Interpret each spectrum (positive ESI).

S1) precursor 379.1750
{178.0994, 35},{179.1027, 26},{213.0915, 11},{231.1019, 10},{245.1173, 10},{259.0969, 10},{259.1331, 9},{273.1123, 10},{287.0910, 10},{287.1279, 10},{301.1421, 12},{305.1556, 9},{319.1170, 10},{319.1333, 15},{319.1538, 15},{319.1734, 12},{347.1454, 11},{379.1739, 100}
Composition C20H27O7+; not identified further. RT 9.9 min.
Peaks: 178.0994: C11H14O2+• | 213.0915: C14H13O2+ | 231.1019: C14H15O3+ | 245.1173: C15H17O3+ | 259.0969: C15H15O4+ | 259.1331: C16H19O3+ | 273.1123: C16H17O4+ | 287.1279: C17H19O4+ (loss of C3H8O3) | 319.1170: C17H19O6+ (loss of C3H8O) | 319.1538: C18H23O5+ (loss of C2H4O2) | 379.1739: C20H27O7+ (precursor)

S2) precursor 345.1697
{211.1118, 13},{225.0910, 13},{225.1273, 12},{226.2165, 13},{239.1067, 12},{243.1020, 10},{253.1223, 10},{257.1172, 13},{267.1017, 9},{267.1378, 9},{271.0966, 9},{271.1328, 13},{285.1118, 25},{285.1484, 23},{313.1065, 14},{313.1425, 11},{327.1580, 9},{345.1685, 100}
Composition C20H25O5+; not identified further. RT 9.9 min.
Peaks: 211.1118: C15H15O+ | 225.0910: C15H13O2+ | 225.1273: C16H17O+ | 239.1067: C16H15O2+ | 243.1020: C15H15O3+ | 253.1223: C17H17O2+ (loss of C3H8O3) | 257.1172: C16H17O3+ (loss of C4H8O2) | 267.1017: C17H15O3+ (loss of C3H10O2) | 267.1378: C18H19O2+ (loss of C2H6O3) | 271.0966: C16H15O4+ (loss of C4H10O) | 271.1328: C17H19O3+ (loss of C3H6O2) | 285.1118: C17H17O4+ (loss of C3H8O) | 285.1484: C18H21O3+ (loss of C2H4O2) | 345.1685: C20H25O5+ (precursor)

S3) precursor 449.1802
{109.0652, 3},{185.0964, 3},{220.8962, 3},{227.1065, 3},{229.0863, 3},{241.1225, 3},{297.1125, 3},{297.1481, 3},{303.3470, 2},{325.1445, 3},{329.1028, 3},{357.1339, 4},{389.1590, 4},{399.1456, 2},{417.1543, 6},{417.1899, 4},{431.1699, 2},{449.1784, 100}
Not annotated. RT 9.8 min.

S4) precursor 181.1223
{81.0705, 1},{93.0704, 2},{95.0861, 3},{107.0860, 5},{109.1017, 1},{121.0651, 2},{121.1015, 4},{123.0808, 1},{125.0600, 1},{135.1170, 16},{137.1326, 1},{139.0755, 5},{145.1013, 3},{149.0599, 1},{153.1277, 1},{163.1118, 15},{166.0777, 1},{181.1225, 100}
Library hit: Dihydroactinidiolide; C11H16O2; [M+H]+; CC1(C)CCCC2(C)OC(=O)C=C12. RT 9.9 min.
Peaks: 81.0705: C6H9+ | 93.0704: C7H9+ (loss of C4H8O2) | 95.0861: C7H11+ (loss of C4H6O2) | 107.0860: C8H11+ (loss of C3H6O2) | 109.1017: C8H13+ (loss of C3H4O2) | 121.1015: C9H13+ (loss of C2H4O2) | 123.0808: C8H11O+ (loss of C3H6O) | 125.0600: C7H9O2+ (loss of C4H8) | 135.1170: C10H15+ (loss of CH2O2) | 137.1326: C10H17+ (loss of CO2) | 139.0755: C8H11O2+ (loss of C3H6) | 145.1013: C11H13+ (loss of 2 H2O) | 153.1277: C10H17O+ (loss of CO) | 163.1118: C11H15O+ (loss of H2O) | 181.1225: C11H17O2+ (precursor)

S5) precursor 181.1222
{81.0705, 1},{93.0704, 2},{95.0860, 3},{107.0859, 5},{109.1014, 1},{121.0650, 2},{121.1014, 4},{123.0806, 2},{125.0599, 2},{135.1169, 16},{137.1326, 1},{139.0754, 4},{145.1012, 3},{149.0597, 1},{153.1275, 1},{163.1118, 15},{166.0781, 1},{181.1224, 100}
Putatively Dihydroactinidiolide (C11H16O2, [M+H]+): CC1(C)CCCC2(C)OC(=O)C=C12. RT 9.8 min.
Peaks: 81.0705: C6H9+ | 93.0704: C7H9+ (loss of C4H8O2) | 95.0860: C7H11+ (loss of C4H6O2) | 107.0859: C8H11+ (loss of C3H6O2) | 109.1014: C8H13+ (loss of C3H4O2) | 121.1014: C9H13+ (loss of C2H4O2) | 123.0806: C8H11O+ (loss of C3H6O) | 125.0599: C7H9O2+ (loss of C4H8) | 135.1169: C10H15+ (loss of CH2O2) | 137.1326: C10H17+ (loss of CO2) | 139.0754: C8H11O2+ (loss of C3H6) | 145.1012: C11H13+ (loss of 2 H2O) | 153.1275: C10H17O+ (loss of CO) | 163.1118: C11H15O+ (loss of H2O) | 181.1224: C11H17O2+ (precursor)

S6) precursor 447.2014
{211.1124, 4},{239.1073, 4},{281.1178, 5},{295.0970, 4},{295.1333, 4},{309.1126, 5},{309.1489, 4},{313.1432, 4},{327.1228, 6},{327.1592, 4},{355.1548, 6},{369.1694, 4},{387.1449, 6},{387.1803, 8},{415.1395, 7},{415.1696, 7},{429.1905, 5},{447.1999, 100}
Composition C24H31O8+; not identified further. RT 10.0 min.
Peaks: 211.1124: C15H15O+ | 239.1073: C16H15O2+ | 281.1178: C18H17O3+ | 295.1333: C19H19O3+ | 309.1489: C20H21O3+ | 313.1432: C19H21O4+ | 327.1228: C19H19O5+ | 327.1592: C20H23O4+ | 355.1548: C21H23O5+ (loss of C3H8O3) | 369.1694: C22H25O5+ (loss of C2H6O3) | 387.1449: C21H23O7+ (loss of C3H8O) | 387.1803: C22H27O6+ (loss of C2H4O2) | 429.1905: C24H29O7+ (loss of H2O) | 447.1999: C24H31O8+ (precursor)

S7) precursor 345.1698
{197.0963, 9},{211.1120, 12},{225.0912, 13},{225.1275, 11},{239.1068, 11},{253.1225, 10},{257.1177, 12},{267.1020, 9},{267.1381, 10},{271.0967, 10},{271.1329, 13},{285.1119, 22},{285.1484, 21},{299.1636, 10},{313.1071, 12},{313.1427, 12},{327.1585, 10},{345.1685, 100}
Composition C20H25O5+; not identified further. RT 9.9 min.
Peaks: 197.0963: C14H13O+ | 211.1120: C15H15O+ | 225.0912: C15H13O2+ | 225.1275: C16H17O+ | 239.1068: C16H15O2+ | 253.1225: C17H17O2+ (loss of C3H8O3) | 257.1177: C16H17O3+ (loss of C4H8O2) | 267.1020: C17H15O3+ (loss of C3H10O2) | 267.1381: C18H19O2+ (loss of C2H6O3) | 271.0967: C16H15O4+ (loss of C4H10O) | 271.1329: C17H19O3+ (loss of C3H6O2) | 285.1119: C17H17O4+ (loss of C3H8O) | 285.1484: C18H21O3+ (loss of C2H4O2) | 299.1636: C19H23O3+ (loss of CH2O2) | 327.1585: C20H23O4+ (loss of H2O) | 345.1685: C20H25O5+ (precursor)

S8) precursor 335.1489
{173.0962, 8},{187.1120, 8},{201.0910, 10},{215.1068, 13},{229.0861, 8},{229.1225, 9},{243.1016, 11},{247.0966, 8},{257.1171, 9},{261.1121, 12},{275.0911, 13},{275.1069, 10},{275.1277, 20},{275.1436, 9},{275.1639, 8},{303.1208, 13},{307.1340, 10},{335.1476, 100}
Composition C18H23O6+; not identified further. RT 9.9 min.
Peaks: 173.0962: C12H13O+ | 187.1120: C13H15O+ | 201.0910: C13H13O2+ | 215.1068: C14H15O2+ | 229.0861: C14H13O3+ | 229.1225: C15H17O2+ | 243.1016: C15H15O3+ (loss of C3H8O3) | 247.0966: C14H15O4+ (loss of C4H8O2) | 257.1171: C16H17O3+ (loss of C2H6O3) | 261.1121: C15H17O4+ (loss of C3H6O2) | 275.0911: C15H15O5+ (loss of C3H8O) | 275.1277: C16H19O4+ (loss of C2H4O2) | 335.1476: C18H23O6+ (precursor)

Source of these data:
Listed for the study as a whole: Synechococcus, environmental samples
Acquired on: Orbitrap QExactive HF
Preparation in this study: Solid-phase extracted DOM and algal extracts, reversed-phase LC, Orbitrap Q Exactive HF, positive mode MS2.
Material: mixture of algal extract and marine DOM
Project: DOM Interlab-LCMS 2021 - lab15
